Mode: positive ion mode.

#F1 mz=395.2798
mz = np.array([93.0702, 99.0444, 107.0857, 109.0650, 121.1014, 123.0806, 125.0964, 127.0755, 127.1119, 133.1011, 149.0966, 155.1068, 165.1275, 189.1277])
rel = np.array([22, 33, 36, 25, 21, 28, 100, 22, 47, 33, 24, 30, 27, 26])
ion = ["C7H9+", "C5H7O2+", "C8H11+", "C7H9O+", "C9H13+", "", "C8H13O+", "C7H11O2+", "C8H15O+", "C10H13+", "C10H13O+", "C9H15O2+", "C11H17O+", "C13H17O+"]
-> The ion is C23H39O5+. Estimated probability 0.98. Retention time: 199 s.

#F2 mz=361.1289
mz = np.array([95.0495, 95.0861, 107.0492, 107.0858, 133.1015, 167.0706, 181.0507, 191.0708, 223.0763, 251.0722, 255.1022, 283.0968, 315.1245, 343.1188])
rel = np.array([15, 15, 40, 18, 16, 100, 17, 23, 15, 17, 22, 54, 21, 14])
ion = ["C6H7O+", "C7H11+", "C7H7O+", "C8H11+", "C10H13+", "C9H11O3+", "C9H9O4+", "C11H11O3+", "C15H11O2+", "", "C16H15O3+", "C17H15O4+", "", "C19H19O6+"]
-> Ion C19H21O7+, likely [M+H]+ of C19H20O7; structure open. Estimated probability 0.92. Retention time: 199 s.
Structure candidates for C19H20O7 [M+H]+, most likely first: COc1cc(C2Oc3c(OC)cc(C=O)cc3C2CO)cc(OC)c1O (15%) | something else (85%)

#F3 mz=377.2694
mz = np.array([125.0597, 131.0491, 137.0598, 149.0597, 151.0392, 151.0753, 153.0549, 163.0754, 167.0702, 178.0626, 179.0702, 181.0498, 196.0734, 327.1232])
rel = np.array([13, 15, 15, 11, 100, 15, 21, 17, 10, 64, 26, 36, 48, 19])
ion = ["C7H9O2+", "C9H7O+", "C8H9O2+", "C9H9O2+", "C8H7O3+", "C9H11O2+", "C8H9O3+", "C10H11O2+", "C9H11O3+", "C10H10O3+•", "C10H11O3+", "C9H9O4+", "C10H12O4+•", ""]
-> Best ion formula, uncertain: C23H37O4+. Estimated probability 0.56. Retention time: 200 s.

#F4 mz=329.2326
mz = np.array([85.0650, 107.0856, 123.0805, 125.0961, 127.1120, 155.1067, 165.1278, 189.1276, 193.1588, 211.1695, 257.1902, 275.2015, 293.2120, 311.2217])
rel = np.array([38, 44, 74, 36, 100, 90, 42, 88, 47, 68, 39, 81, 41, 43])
ion = ["C5H9O+", "C8H11+", "", "C8H13O+", "C8H15O+", "C9H15O2+", "C11H17O+", "", "C13H21O+", "C13H23O2+", "C18H25O+", "C18H27O2+", "C18H29O3+", "C18H31O4+"]
-> The ion is C18H33O5+. Estimated probability 0.99. Retention time: 204 s.

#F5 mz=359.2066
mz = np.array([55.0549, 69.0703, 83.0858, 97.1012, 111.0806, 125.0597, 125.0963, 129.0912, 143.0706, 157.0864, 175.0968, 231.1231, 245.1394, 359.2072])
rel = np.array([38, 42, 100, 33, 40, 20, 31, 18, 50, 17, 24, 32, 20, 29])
ion = ["C4H7+", "C5H9+", "C6H11+", "C7H13+", "C7H11O+", "C7H9O2+", "C8H13O+", "C7H13O2+", "C7H11O3+", "C8H13O3+", "C8H15O4+", "C11H19O5+", "C12H21O5+", "C18H31O7+ precursor"]
-> The ion is C18H31O7+. Estimated probability 0.94. Retention time: 207 s.

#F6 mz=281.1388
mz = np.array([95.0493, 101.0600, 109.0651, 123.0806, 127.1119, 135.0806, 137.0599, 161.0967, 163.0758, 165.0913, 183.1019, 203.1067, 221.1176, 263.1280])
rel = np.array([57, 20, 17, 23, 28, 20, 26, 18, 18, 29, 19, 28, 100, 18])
ion = ["C6H7O+", "C5H9O2+", "C7H9O+", "", "C8H15O+", "C9H11O+", "C8H9O2+", "C11H13O+", "C10H11O2+", "C10H13O2+", "C10H15O3+", "C13H15O2+", "C13H17O3+", "C15H19O4+"]
-> Ion C15H21O5+, likely [M+H]+ of C15H20O5; structure open. Estimated probability 0.75. Retention time: 208 s.
Structure candidates for C15H20O5 [M+H]+, most likely first: Phaseic acid, CC(C=CC1(O)C2(C)COC1(C)CC(=O)C2)=CC(=O)O (31%) | something else (69%)

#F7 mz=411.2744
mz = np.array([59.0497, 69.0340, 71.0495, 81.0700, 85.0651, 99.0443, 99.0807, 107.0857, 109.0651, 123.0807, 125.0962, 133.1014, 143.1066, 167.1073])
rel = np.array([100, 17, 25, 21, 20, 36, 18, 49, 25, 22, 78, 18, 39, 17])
ion = ["C3H7O+", "C4H5O+", "C4H7O+", "C6H9+", "C5H9O+", "C5H7O2+", "C6H11O+", "C8H11+", "C7H9O+", "", "C8H13O+", "C10H13+", "C8H15O2+", "C10H15O2+"]
-> The ion is C23H39O6+. Estimated probability 1.00. Retention time: 210 s.

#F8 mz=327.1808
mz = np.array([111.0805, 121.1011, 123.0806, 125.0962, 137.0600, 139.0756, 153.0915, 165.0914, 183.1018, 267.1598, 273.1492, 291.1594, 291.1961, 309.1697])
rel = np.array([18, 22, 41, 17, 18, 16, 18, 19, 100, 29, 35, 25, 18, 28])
ion = ["C7H11O+", "C9H13+", "", "C8H13O+", "C8H9O2+", "C8H11O2+", "C9H13O2+", "C10H13O2+", "C10H15O3+", "C15H23O4+", "C17H21O3+", "C17H23O4+", "", "C17H25O5+"]
-> The ion is C17H27O6+. Estimated probability 0.94. Retention time: 212 s.

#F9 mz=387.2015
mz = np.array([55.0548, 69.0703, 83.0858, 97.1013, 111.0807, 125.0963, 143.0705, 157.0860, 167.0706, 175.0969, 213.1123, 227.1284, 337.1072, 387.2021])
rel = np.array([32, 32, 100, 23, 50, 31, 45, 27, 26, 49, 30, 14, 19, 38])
ion = ["C4H7+", "C5H9+", "C6H11+", "C7H13+", "C7H11O+", "C8H13O+", "C7H11O3+", "C8H13O3+", "C9H11O3+", "C8H15O4+", "C11H17O4+", "C12H19O4+", "", "C19H31O8+ precursor"]
-> Best ion formula, uncertain: C19H31O8+. Estimated probability 0.88. Retention time: 215 s.

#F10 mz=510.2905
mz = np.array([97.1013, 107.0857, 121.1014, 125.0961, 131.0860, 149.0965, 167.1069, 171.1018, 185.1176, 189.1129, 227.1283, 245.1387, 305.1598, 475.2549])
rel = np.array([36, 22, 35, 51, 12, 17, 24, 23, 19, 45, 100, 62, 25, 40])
ion = ["C7H13+", "C8H11+", "C9H13+", "C8H13O+", "C10H11+", "C10H13O+", "C10H15O2+", "C9H15O3+", "C10H17O3+", "C9H17O4+", "C12H19O4+", "C12H21O5+", "C14H25O7+", "C23H39O10+"]
-> Ion C23H44NO11+, likely [M+NH4]+ of C23H40O11; structure open. Estimated probability 0.97. Retention time: 218 s.

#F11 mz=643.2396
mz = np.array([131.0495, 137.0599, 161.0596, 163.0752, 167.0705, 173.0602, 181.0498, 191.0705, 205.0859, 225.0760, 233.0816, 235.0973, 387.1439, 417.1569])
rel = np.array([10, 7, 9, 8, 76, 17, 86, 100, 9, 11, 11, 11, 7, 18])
ion = ["C9H7O+", "C8H9O2+", "C10H9O2+", "C10H11O2+", "C9H11O3+", "C11H9O2+", "C9H9O4+", "C11H11O3+", "C12H13O3+", "C11H13O5+", "C13H13O4+", "C13H15O4+", "C21H23O7+", ""]
-> Ion C33H39O13+, likely [M+H]+ of C33H38O13; structure open. Likely class: Furanoid lignans. Estimated probability 0.87. Retention time: 225 s.

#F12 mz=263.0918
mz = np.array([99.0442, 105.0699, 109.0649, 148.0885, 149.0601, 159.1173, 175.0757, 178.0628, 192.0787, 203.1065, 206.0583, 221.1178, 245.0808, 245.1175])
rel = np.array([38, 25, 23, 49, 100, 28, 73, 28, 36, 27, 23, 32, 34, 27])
ion = ["C5H7O2+", "C8H9+", "C7H9O+", "C10H12O+•", "C9H9O2+", "", "C11H11O2+", "C10H10O3+•", "C11H12O3+•", "", "C11H10O4+•", "", "C14H13O4+", ""]
-> The ion is C14H15O5+. Estimated probability 0.99. Retention time: 225 s.

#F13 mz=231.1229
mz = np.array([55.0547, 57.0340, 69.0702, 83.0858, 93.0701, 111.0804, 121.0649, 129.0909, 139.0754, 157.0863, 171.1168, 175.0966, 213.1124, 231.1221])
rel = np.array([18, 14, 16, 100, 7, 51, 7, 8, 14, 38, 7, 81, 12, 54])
ion = ["C4H7+", "C3H5O+", "C5H9+", "C6H11+", "C7H9+", "C7H11O+", "C8H9O+", "C7H13O2+", "C8H11O2+", "C8H13O3+", "", "C8H15O4+", "C11H17O4+", "C11H19O5+ precursor"]
-> The ion is C11H19O5+. Estimated probability 0.99. Retention time: 227 s.

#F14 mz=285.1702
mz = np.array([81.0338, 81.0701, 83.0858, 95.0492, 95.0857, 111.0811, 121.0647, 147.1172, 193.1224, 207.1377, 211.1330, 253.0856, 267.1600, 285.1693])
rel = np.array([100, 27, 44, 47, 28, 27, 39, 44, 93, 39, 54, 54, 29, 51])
ion = ["C5H5O+", "C6H9+", "C6H11+", "C6H7O+", "C7H11+", "C7H11O+", "C8H9O+", "C11H15+", "C12H17O2+", "C13H19O2+", "C12H19O3+", "", "C15H23O4+", "C15H25O5+ precursor"]
-> Ion C15H25O5+, likely [M+H]+ of C15H24O5; structure open. Estimated probability 0.73. Retention time: 230 s.
Structure candidates for C15H24O5 [M+H]+, most likely first: O=C(CCCCCCCc1ccco1)OCC(O)CO (in silico) (11%) | CCC=CCC1C(=O)CCC1CC(=O)OCC(O)CO (6%) | CCC=CCC(O)C1CC2OC(CC(=O)OC)CC2O1 (5%) | something else (78%)

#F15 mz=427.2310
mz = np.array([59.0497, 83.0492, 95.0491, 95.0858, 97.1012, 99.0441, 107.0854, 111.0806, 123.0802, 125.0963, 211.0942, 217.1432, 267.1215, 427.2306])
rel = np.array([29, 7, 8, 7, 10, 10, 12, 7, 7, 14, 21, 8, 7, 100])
ion = ["C3H7O+", "C5H7O+", "C6H7O+", "C7H11+", "C7H13+", "C5H7O2+", "C8H11+", "C7H11O+", "", "C8H13O+", "C9H16NaO4+", "C11H21O4+", "C12H20NaO5+", "C20H36NaO8+ precursor"]
-> Ion C20H36NaO8+, likely [M+Na]+ of C20H36O8; structure open. Estimated probability 0.93. Retention time: 230 s.

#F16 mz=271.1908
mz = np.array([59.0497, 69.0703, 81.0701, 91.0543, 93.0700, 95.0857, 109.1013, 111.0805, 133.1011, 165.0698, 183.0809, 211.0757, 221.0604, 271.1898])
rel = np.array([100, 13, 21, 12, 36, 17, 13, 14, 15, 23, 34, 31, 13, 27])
ion = ["C3H7O+", "C5H9+", "C6H9+", "C7H7+", "C7H9+", "C7H11+", "C8H13+", "C7H11O+", "C10H13+", "", "", "", "", "C15H27O4+ precursor"]
-> The ion is C15H27O4+. Estimated probability 0.99. Retention time: 239 s.

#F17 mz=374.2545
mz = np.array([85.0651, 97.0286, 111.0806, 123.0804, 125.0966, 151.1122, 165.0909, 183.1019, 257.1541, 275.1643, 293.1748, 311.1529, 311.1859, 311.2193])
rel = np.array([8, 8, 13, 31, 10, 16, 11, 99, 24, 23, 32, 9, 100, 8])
ion = ["C5H9O+", "C5H5O2+", "C7H11O+", "", "C8H13O+", "C10H15O+", "C10H13O2+", "C10H15O3+", "C17H21O2+", "C17H23O3+", "C17H25O4+", "", "C17H27O5+", ""]
-> Ion C19H36NO6+, likely [M+NH4]+ of C19H32O6; structure open. Estimated probability 0.91. Retention time: 248 s.

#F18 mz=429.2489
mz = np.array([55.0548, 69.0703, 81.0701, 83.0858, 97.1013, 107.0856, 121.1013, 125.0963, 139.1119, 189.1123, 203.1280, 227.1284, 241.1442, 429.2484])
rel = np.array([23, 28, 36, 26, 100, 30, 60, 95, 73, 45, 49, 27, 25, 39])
ion = ["C4H7+", "C5H9+", "C6H9+", "C6H11+", "C7H13+", "C8H11+", "C9H13+", "C8H13O+", "C9H15O+", "C9H17O4+", "C10H19O4+", "C12H19O4+", "C13H21O4+", "C22H37O8+ precursor"]
-> The ion is C22H37O8+. Estimated probability 0.98. Retention time: 249 s.

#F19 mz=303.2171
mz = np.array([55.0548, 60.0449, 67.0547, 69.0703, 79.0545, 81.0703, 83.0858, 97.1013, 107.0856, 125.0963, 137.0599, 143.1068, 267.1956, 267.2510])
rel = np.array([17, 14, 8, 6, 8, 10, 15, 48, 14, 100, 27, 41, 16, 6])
ion = ["C4H7+", "", "C5H7+", "C5H9+", "C6H7+", "C6H9+", "C6H11+", "C7H13+", "C8H11+", "C8H13O+", "C8H9O2+", "C8H15O2+", "C16H27O3+", ""]
-> Ion C16H31O5+, likely [M+H]+ of C16H30O5; structure open. Estimated probability 0.96. Retention time: 251 s.
Structure candidates for C16H30O5 [M+H]+, most likely first: 8-(8-hydroxyoctanoyloxy)octanoic acid, O=C(O)CCCCCCCOC(=O)CCCCCCCO (10%) | something else (90%)

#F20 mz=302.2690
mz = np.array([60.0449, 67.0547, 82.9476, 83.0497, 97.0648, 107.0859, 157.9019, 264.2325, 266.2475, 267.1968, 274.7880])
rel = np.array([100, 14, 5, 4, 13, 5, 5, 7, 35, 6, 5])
ion = ["C2H6NO+", "C5H7+", "", "C5H7O+", "C6H9O+", "C8H11+", "", "", "C17H32NO+", "", ""]
-> Ion C17H36NO3+, likely [M+H]+ of C17H35NO3; structure open. Estimated probability 0.94. Retention time: 253 s.
Structure candidates for C17H35NO3 [M+H]+, most likely first: 2-dodecyl-5-(hydroxymethyl)pyrrolidine-3,4-diol, CCCCCCCCCCCCC1NC(CO)C(O)C1O (8%) | CCC(O)CCCCCCCCC1CCC(O)C(CO)N1 (in silico) (7%) | 2-(hydroxymethyl)-6-undecylpiperidine-3,4-diol, CCCCCCCCCCCC1CC(O)C(O)C(CO)N1 (4%) | something else (81%)

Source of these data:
Organism: Homo sapiens
Acquired on: Q Exactive
Material: skin swab
Data set: Pharm vs Control Skin study
